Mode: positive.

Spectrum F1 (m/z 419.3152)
67.0546   18 (C5H7+) | 79.0544   14 (C6H7+) | 81.0701   44 (C6H9+) | 85.0649   23 (C5H9O+) | 89.0598   12 | 91.0542   13 (C7H7+) |
93.0698   31 (C7H9+) | 95.0855   36 (C7H11+) | 99.0805   29 (C6H11O+) | 105.0699   25 (C8H9+) | 107.0856   37 (C8H11+) | 109.1012   22 (C8H13+) |
111.0805   13 (C7H11O+) | 119.0856   25 (C9H11+) | 121.1011   23 | 131.0852   13 (C10H11+) | 133.1011   22 | 135.1169   22 (C10H15+) |
145.0860   30 | 145.1011   49 (C11H13+) | 147.1168   53 (C11H15+) | 159.1170   29 (C12H15+) | 161.1324   20 (C12H17+) | 163.1119   24 (C11H15O+) |
171.1168   20 (C13H15+) | 173.1321   14 (C13H17+) | 187.1483   26 (C14H19+) | 199.1480   15 | 213.1638   21 | 223.1693   20 (C14H23O2+) |
227.1795   19 | 241.1956   13 | 253.1951   44 | 383.2957   13 | 401.3053   100 (C26H41O3+) | 402.3117   13
-> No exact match. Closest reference: a known compound, CCOC(=O)CCC(C)C1CCC2C3CCC4CC(O)CCC4(C)C3CC(O)C12C ([M+H-H2O]+ 403.3207), shifted by +15.9949 (+O). Ion formula C26H43O4+. The scaffold is a hypothesis. Eluted at 4.4 min.

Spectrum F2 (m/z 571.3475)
58.0417   5 | 67.0157   6 | 71.0494   5 (C4H7O+) | 73.0287   23 (C3H5O2+) | 73.0651   10 (C4H9O+) | 79.0543   3 |
80.0546   7 | 81.0700   4 (C6H9+) | 87.0442   18 (C4H7O2+) | 89.0598   100 (C4H9O2+) | 90.0629   5 | 95.0853   5 (C7H11+) |
102.0675   11 | 103.0388   3 | 107.0855   4 | 117.0909   3 | 124.0805   7 | 131.0700   5 (C6H11O3+) |
133.0860   55 | 134.0892   3 | 137.0629   4 | 144.0774   10 | 146.0940   3 | 166.0903   11 |
177.1125   20 (C8H17O4+) | 188.1031   13 | 210.1160   8 | 221.1386   5 (C10H21O5+) | 232.1295   7 | 254.1430   5 |
283.1750   6 (C12H27O7+) | 337.2513   3 | 355.2635   26 | 356.2669   3 | 373.2740   7 (C24H37O3+) | 447.3471   5 (C28H47O4+)
-> Ion formula C30H51O10+; adduct and structure open. Another ion of the same compound would help confirm this. Eluted at 4.4 min.

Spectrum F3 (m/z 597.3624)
71.0496   9 (C4H7O+) | 73.0288   16 (C3H5O2+) | 73.0651   9 (C4H9O+) | 79.0545   9 (C6H7+) | 81.0700   17 (C6H9+) | 83.0856   11 (C6H11+) |
87.0442   27 (C4H7O2+) | 89.0597   100 (C4H9O2+) | 93.0700   13 (C7H9+) | 95.0854   22 (C7H11+) | 105.0699   9 (C8H9+) | 107.0854   19 (C8H11+) |
109.1016   14 (C8H13+) | 119.0857   12 (C9H11+) | 121.1012   14 | 129.0909   27 (C7H13O2+) | 133.0859   53 | 133.1008   13 |
135.1168   15 (C10H15+) | 145.1010   20 (C11H13+) | 147.1169   15 (C11H15+) | 159.1170   14 (C12H15+) | 161.1325   16 (C12H17+) | 171.1167   10 (C13H15+) |
177.1121   13 (C8H17O4+) | 187.1481   9 (C14H19+) | 213.1637   12 (C16H21+) | 215.1801   9 (C16H23+) | 227.1793   13 (C17H23+) | 253.1952   20 (C19H25+) |
255.2110   11 (C19H27+) | 323.2727   12 (C24H35+) | 349.2890   26 | 367.3001   28 (C26H39O+) | 385.3105   90 (C26H41O2+) | 447.3469   9 (C28H47O4+)
-> Ion formula C32H53O10+; adduct and structure open. Class: Steroids and steroid derivatives. Eluted at 4.4 min.

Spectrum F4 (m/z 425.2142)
59.0496   3 (C3H7O+) | 67.0546   6 (C5H7+) | 69.0702   6 (C5H9+) | 71.0494   5 (C4H7O+) | 79.0545   4 (C6H7+) | 81.0701   12 (C6H9+) |
85.0649   8 (C5H9O+) | 89.0598   7 (C4H9O2+) | 91.0541   4 (C7H7+) | 93.0700   6 (C7H9+) | 95.0856   10 (C7H11+) | 97.0647   4 (C6H9O+) |
105.0700   6 (C8H9+) | 107.0858   7 (C8H11+) | 109.1013   7 (C8H13+) | 115.0755   6 (C6H11O2+) | 119.0853   4 (C9H11+) | 121.1009   7 |
131.0855   4 (C10H11+) | 133.0858   5 | 133.1012   4 | 135.1169   4 (C10H15+) | 137.0569   12 (C6H10NaO2+) | 139.1115   5 (C9H15O+) |
141.0906   3 (C8H13O2+) | 145.1010   5 (C11H13+) | 147.1169   12 (C11H15+) | 149.0959   3 (C10H13O+) | 171.1377   6 (C10H19O2+) | 187.1479   5 (C14H19+) |
223.1693   7 (C14H23O2+) | 245.1507   9 (C14H22NaO2+) | 305.1715   33 (C16H26NaO4+) | 365.1937   54 (C18H30NaO6+) | 366.1960   4 | 425.2146   100 (precursor)
-> Likely formula C20H34O8 ([M+Na]+, ion C20H34NaO8+). Eluted at 4.5 min.

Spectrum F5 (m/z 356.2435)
57.0703   5 (C4H9+) | 60.0812   16 (C3H10N+) | 67.0546   25 (C5H7+) | 69.0702   9 (C5H9+) | 71.0494   13 (C4H7O+) | 79.0544   21 (C6H7+) |
81.0700   18 (C6H9+) | 83.0493   8 (C5H7O+) | 85.0285   18 (C4H5O2+) | 85.0648   8 (C5H9O+) | 91.0542   6 (C7H7+) | 93.0699   24 (C7H9+) |
95.0855   18 (C7H11+) | 97.0649   5 (C6H9O+) | 105.0699   10 (C8H9+) | 107.0855   28 (C8H11+) | 109.1011   9 (C8H13+) | 117.0699   4 (C9H9+) |
119.0855   15 (C9H11+) | 121.1011   5 | 123.0803   6 (C8H11O+) | 131.0855   6 (C10H11+) | 133.1011   11 | 135.1167   41 (C10H15+) |
144.1020   5 (C7H14NO2+) | 145.1012   7 (C11H13+) | 147.1169   6 (C11H15+) | 153.1274   100 (C10H17O+) | 159.1169   13 (C12H15+) | 161.1328   4 (C12H17+) |
177.1275   7 (C12H17O+) | 199.1481   5 | 213.1645   5 (C16H21+) | 251.0947   5 | 295.1875   6 | 356.2424   80 (precursor)
-> Likely formula C19H33NO5 ([M+H]+, ion C19H34NO5+). Eluted at 4.5 min.

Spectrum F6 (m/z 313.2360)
55.0547   16 (C4H7+) | 67.0546   48 (C5H7+) | 69.0702   15 (C5H9+) | 71.0495   13 (C4H7O+) | 71.0858   32 (C5H11+) | 79.0544   16 (C6H7+) |
81.0700   42 (C6H9+) | 83.0857   22 (C6H11+) | 85.0285   90 (C4H5O2+) | 85.0649   72 (C5H9O+) | 93.0699   31 (C7H9+) | 95.0855   31 (C7H11+) |
97.1012   35 (C7H13+) | 99.0804   35 (C6H11O+) | 105.0699   16 (C8H9+) | 107.0855   31 (C8H11+) | 109.1012   39 (C8H13+) | 119.0855   17 (C9H11+) |
121.1011   16 | 123.1167   17 (C9H15+) | 125.0961   39 (C8H13O+) | 127.1118   12 (C8H15O+) | 133.1011   21 | 135.1168   27 (C10H15+) |
141.1273   87 (C9H17O+) | 147.1169   15 (C11H15+) | 151.1118   17 (C10H15O+) | 153.1276   16 (C10H17O+) | 161.1325   15 (C12H17+) | 163.1119   16 (C11H15O+) |
169.1223   51 (C10H17O2+) | 189.1122   37 (C9H17O4+) | 253.1432   19 | 277.2158   83 (C18H29O2+) | 295.2262   100 (C18H31O3+) | 296.2294   13
-> Ion formula C18H33O4+; adduct and structure open. Eluted at 4.7 min.

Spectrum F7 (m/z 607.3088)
58.0418   6 | 67.0158   5 (C2H4NaO+) | 67.0545   5 (C5H7+) | 69.0702   8 (C5H9+) | 71.0494   5 (C4H7O+) | 73.0287   25 (C3H5O2+) |
73.0650   11 (C4H9O+) | 79.0544   6 (C6H7+) | 80.0546   14 | 81.0701   10 (C6H9+) | 87.0442   27 (C4H7O2+) | 89.0598   100 (C4H9O2+) |
90.0631   4 | 93.0700   9 (C7H9+) | 95.0854   9 (C7H11+) | 102.0676   12 | 117.0910   5 (C6H13O2+) | 119.0859   4 (C9H11+) |
121.1008   7 | 124.0807   9 | 131.0704   5 (C6H11O3+) | 133.0860   57 | 139.1118   5 (C9H15O+) | 144.0768   5 |
146.0938   5 | 166.0900   6 | 177.1120   18 (C8H17O4+) | 183.1370   8 (C11H19O2+) | 188.1029   6 | 202.2163   10 |
210.1158   6 | 232.1288   4 | 283.1745   4 (C12H27O7+) | 431.2769   12 (C24H40NaO5+) | 447.3475   6 | 607.3064   9 (precursor)
-> Likely formula C30H48O11 ([M+Na]+, ion C30H48NaO11+). Class: Steroids and steroid derivatives. Another ion of the same compound would help confirm this. Eluted at 4.8 min.

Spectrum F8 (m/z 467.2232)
55.0547   3 (C4H7+) | 67.0546   12 (C5H7+) | 79.0544   8 (C6H7+) | 81.0698   12 (C6H9+) | 87.0441   6 (C4H7O2+) | 89.0597   19 (C4H9O2+) |
91.0541   7 (C7H7+) | 93.0698   11 (C7H9+) | 95.0856   12 (C7H11+) | 97.0648   4 (C6H9O+) | 105.0696   10 (C8H9+) | 107.0855   10 (C8H11+) |
109.1011   7 (C8H13+) | 117.0698   11 (C9H9+) | 119.0854   10 (C9H11+) | 121.1009   7 | 133.0858   9 | 133.1012   6 |
135.1172   6 (C10H15+) | 138.0339   6 | 145.1010   35 (C11H13+) | 147.1166   7 (C11H15+) | 152.9591   8 | 159.1167   8 (C12H15+) |
161.1323   5 (C12H17+) | 187.1477   7 (C14H19+) | 210.8960   19 | 228.9062   13 | 287.1614   12 (C16H24NaO3+) | 347.1447   6 (C17H24NaO6+) |
347.1832   31 (C18H28NaO5+) | 353.2467   7 | 371.2568   15 | 399.1149   9 | 407.2058   41 | 467.2251   100 (precursor)
-> Likely formula C22H36O9 ([M+Na]+, ion C22H36NaO9+). Eluted at 4.8 min.

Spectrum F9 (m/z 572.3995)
57.0339   3 | 59.0496   78 (C3H7O+) | 87.0441   2 | 89.0598   7 (C4H9O2+) | 103.0754   17 (C5H11O2+) | 115.0753   6 (C6H11O2+) |
117.0909   8 (C6H13O2+) | 131.0703   100 (C6H11O3+) | 132.0736   3 | 133.0856   3 | 146.0814   7 | 175.1330   3 |
189.1117   4 (C9H17O4+) | 247.1551   2 | 355.2628   4 | 447.3477   3
-> Likely formula C27H54O11 ([M+NH4]+, ion C27H58NO11+). Eluted at 4.9 min.
Candidates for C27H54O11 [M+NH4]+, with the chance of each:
  CC(O)COC(C)COC(C)COC(C)COC(C)COC(C)COC(C)COC(C)COC(C)C(=O)O (in silico): 0.10
  CC(O)COC(C)COC(C)COC(C)C(=O)OC(C)COC(C)COC(C)COC(C)COC(C)CO: 0.08
  CC(O)COC(C)COC(C)COC(C)COC(C)COC(C)COC(C)COC(C)COCCC(=O)O: 0.07
  something else: 0.75

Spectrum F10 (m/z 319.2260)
55.0548   6 | 67.0546   24 (C5H7+) | 69.0703   11 (C5H9+) | 79.0543   11 (C6H7+) | 81.0701   57 (C6H9+) | 83.0857   8 |
85.0649   7 (C5H9O+) | 93.0699   25 (C7H9+) | 95.0855   22 (C7H11+) | 105.0700   9 (C8H9+) | 107.0854   13 (C8H11+) | 109.1012   34 (C8H13+) |
121.1011   45 | 122.1045   10 | 123.1168   100 (C9H15+) | 133.1011   15 | 135.1172   9 (C10H15+) | 139.1115   6 (C9H15O+) |
145.1008   8 (C11H13+) | 147.1170   14 (C11H15+) | 149.0959   7 (C10H13O+) | 151.1117   18 (C10H15O+) | 159.1168   7 (C12H15+) | 163.1119   6 (C11H15O+) |
163.1481   13 (C12H19+) | 173.1322   7 (C13H17+) | 183.1380   7 | 193.1219   10 (C12H17O2+) | 199.1482   14 | 245.2258   8 |
255.2107   48 | 263.1631   6 (C16H23O3+) | 273.2212   62 (C19H29O+) | 274.2246   6 | 301.2157   28 (C20H29O2+) | 319.2256   25 (precursor)
-> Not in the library, but it fragments like 7-ethenyl-1,4a,7-trimethyl-3,4,4b,5,6,9,10,10a-octahydro-2H-phenanthrene-1-carboxylic acid (C=CC1(C)C=C2CCC3C(C)(C(=O)O)CCCC3(C)C2CC1) offset by +15.9949 = +O. That gives C20H30O3 ([M+H]+). The formula is firmer than the structure. Eluted at 5.0 min.

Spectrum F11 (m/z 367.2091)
59.0495   1 | 67.0546   1 | 69.0702   3 (C5H9+) | 71.0857   1 | 79.0543   2 (C6H7+) | 81.0700   8 (C6H9+) |
83.0492   3 (C5H7O+) | 85.0284   1 | 85.0650   3 (C5H9O+) | 93.0697   4 (C7H9+) | 95.0854   11 (C7H11+) | 105.0700   1 |
107.0855   4 (C8H11+) | 109.1011   3 (C8H13+) | 121.1010   3 | 133.1008   4 | 137.1326   3 (C10H17+) | 147.1165   2 (C11H15+) |
149.1324   15 (C11H17+) | 165.1272   6 (C11H17O+) | 167.1431   6 (C11H19O+) | 171.1379   6 (C10H19O2+) | 199.1691   1 | 223.0940   2 (C10H16NaO4+) |
225.1853   3 (C14H25O2+) | 247.1301   10 (C13H20NaO3+) | 247.1666   19 (C14H24NaO2+) | 249.1463   5 (C13H22NaO3+) | 307.1513   16 (C15H24NaO5+) | 307.1875   45 (C16H28NaO4+) |
307.2203   2 | 308.1579   1 | 308.1907   3 | 309.1660   14 (C15H26NaO5+) | 321.1224   2 | 367.2095   100 (precursor)
-> Likely formula C18H32O6 ([M+Na]+, ion C18H32NaO6+). Eluted at 5.0 min.

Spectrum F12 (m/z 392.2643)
55.0547   5 (C4H7+) | 57.0703   6 (C4H9+) | 67.0546   9 (C5H7+) | 69.0702   8 (C5H9+) | 71.0493   4 (C4H7O+) | 71.0858   7 (C5H11+) |
79.0544   15 (C6H7+) | 81.0700   22 (C6H9+) | 83.0856   8 (C6H11+) | 85.0649   9 (C5H9O+) | 93.0699   38 (C7H9+) | 95.0855   100 (C7H11+) |
96.0890   4 | 97.1010   6 (C7H13+) | 99.0804   12 (C6H11O+) | 105.0699   5 (C8H9+) | 107.0855   36 (C8H11+) | 109.1015   9 (C8H13+) |
113.0961   86 (C7H13O+) | 121.1012   17 | 123.1168   6 (C9H15+) | 135.1168   84 (C10H15+) | 136.1201   6 | 139.1118   5 (C9H15O+) |
144.0631   7 | 147.1167   4 (C11H15+) | 149.0234   41 (C8H5O3+) | 149.1326   5 (C11H17+) | 150.0266   6 | 167.0338   4 (C8H7O4+) |
177.1639   25 (C13H21+) | 195.1744   21 (C13H23O+) | 255.1591   6 | 255.1947   19 (C15H27O3+) | 312.2500   4 | 333.2044   4
-> Likely formula C19H34O7 ([M+NH4]+, ion C19H38NO7+). Eluted at 5.1 min.

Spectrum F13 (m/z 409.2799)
57.0340   4 (C3H5O+) | 57.0703   16 (C4H9+) | 59.0496   19 (C3H7O+) | 69.0702   3 | 71.0858   12 (C5H11+) | 81.0700   4 (C6H9+) |
85.0285   4 (C4H5O2+) | 85.1013   7 (C6H13+) | 89.0596   6 (C4H9O2+) | 91.0542   6 (C7H7+) | 93.0700   4 | 95.0857   5 (C7H11+) |
105.0700   8 (C8H9+) | 109.1012   3 | 117.0910   5 (C6H13O2+) | 119.0857   6 (C9H11+) | 126.0218   3 | 133.0856   3 |
133.1012   3 | 147.1168   18 (C11H15+) | 171.1380   100 (C10H19O2+) | 172.1413   5 | 241.9826   3 | 289.1408   7 |
289.1770   6 | 349.1616   12 | 349.1992   16 | 350.2007   2 | 377.1569   4 | 387.1420   15 |
405.1523   66
-> Likely formula C20H40O8 ([M+H]+, ion C20H41O8+). Class: Fatty Acyls. Eluted at 5.2 min.
Candidates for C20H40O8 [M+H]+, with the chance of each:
  CCCCC(CC)C(=O)OCCOCCOCCOCCOCCOCCO: 0.22
  CCCCCCCC(=O)OCCOCCOCCOCCOCCOCCO: 0.09
  something else: 0.69

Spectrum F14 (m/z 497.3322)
57.0703   4 (C4H9+) | 73.0651   10 (C4H9O+) | 81.0699   2 | 89.0598   12 (C4H9O2+) | 95.0854   2 | 133.0859   6 |
171.1381   100 (C10H19O2+) | 172.1414   5
-> Ion formula C24H49O10+; adduct and structure open. Class: Fatty Acyls. Eluted at 5.2 min.

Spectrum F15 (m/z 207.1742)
57.0703   8 (C4H9+) | 67.0545   22 (C5H7+) | 69.0702   8 (C5H9+) | 71.0495   6 (C4H7O+) | 79.0544   8 (C6H7+) | 81.0700   33 (C6H9+) |
83.0855   5 (C6H11+) | 84.9598   36 | 85.0648   12 (C5H9O+) | 91.0542   12 (C7H7+) | 93.0699   17 (C7H9+) | 95.0855   32 (C7H11+) |
97.0648   7 (C6H9O+) | 99.0804   5 (C6H11O+) | 105.0699   14 (C8H9+) | 107.0855   25 (C8H11+) | 109.1012   38 (C8H13+) | 119.0856   32 (C9H11+) |
121.1011   20 | 123.0804   5 (C8H11O+) | 123.1168   27 (C9H15+) | 125.9862   10 | 133.1012   46 | 135.1168   11 (C10H15+) |
137.0960   6 (C9H13O+) | 143.9967   8 | 147.1168   26 (C11H15+) | 149.1325   11 (C11H17+) | 161.1326   12 (C12H17+) | 163.1482   17 (C12H19+) |
184.9693   18 | 185.0483   5 | 189.1638   100 (C14H21+) | 190.1669   6 | 203.0589   6 | 207.1744   85 (precursor)
-> Ion formula C14H23O+; adduct and structure open. Eluted at 5.3 min.

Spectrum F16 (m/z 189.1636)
55.0546   3 (C4H7+) | 56.9652   2 | 57.0703   5 (C4H9+) | 67.0545   7 (C5H7+) | 69.0702   4 (C5H9+) | 71.0858   1 |
79.0544   7 (C6H7+) | 81.0700   16 (C6H9+) | 83.0857   2 | 86.0964   2 | 91.0542   18 (C7H7+) | 93.0699   10 (C7H9+) |
95.0855   25 (C7H11+) | 98.9752   3 | 105.0699   24 (C8H9+) | 107.0855   21 (C8H11+) | 109.1012   8 (C8H13+) | 116.9855   3 |
119.0855   41 (C9H11+) | 120.0887   1 | 121.1010   8 | 121.9659   2 | 123.1161   1 | 128.0703   1 |
133.1011   55 | 134.1046   2 | 134.9963   2 | 142.1228   3 | 142.1588   2 | 146.0811   3 |
147.1168   35 (C11H15+) | 148.0186   2 | 148.1200   1 | 161.1325   15 (C12H17+) | 166.0288   4 | 189.1637   100 (precursor)
-> Ion formula C14H21+; adduct and structure open. Eluted at 5.3 min.

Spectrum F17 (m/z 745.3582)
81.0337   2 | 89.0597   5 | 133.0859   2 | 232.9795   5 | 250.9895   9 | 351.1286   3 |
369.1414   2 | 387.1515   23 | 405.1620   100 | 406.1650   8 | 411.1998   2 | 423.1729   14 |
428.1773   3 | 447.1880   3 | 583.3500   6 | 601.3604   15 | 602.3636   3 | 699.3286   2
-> No annotation. Eluted at 5.4 min.

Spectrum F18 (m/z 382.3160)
57.0339   2 | 57.0704   11 (C4H9+) | 59.0496   100 (C3H7O+) | 115.1118   14 (C7H15O+) | 117.0910   9 (C6H13O2+) | 173.1537   17 (C10H21O2+) |
323.1832   3 | 365.2897   4
-> Likely formula C19H40O6 ([M+NH4]+, ion C19H44NO6+). Class: Organooxygen compounds. Eluted at 5.4 min.
Candidates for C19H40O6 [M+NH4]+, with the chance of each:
  5,8,11,14-tetramethyl-4,7,10,13,16-pentaoxaicosan-2-ol, CCCCOCC(C)OCC(C)OCC(C)OCC(C)OCC(C)O: 0.21
  CCCCOC(C)COC(C)COC(C)COC(C)COC(C)CO: 0.10
  CC(C)COC(C)COC(C)COC(C)COC(C)COC(C)CO: 0.06
  something else: 0.63

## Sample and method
Species: Homo sapiens
Instrument: Q Exactive
Study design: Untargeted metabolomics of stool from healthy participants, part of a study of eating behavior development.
Sample: method: C18 RP-UHPLC, Q Exactive, positive mode; extract: ethanol-water (9:1); material: stool; clinical group: healthy
Dataset: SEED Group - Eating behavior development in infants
Keywords: Metabolomics
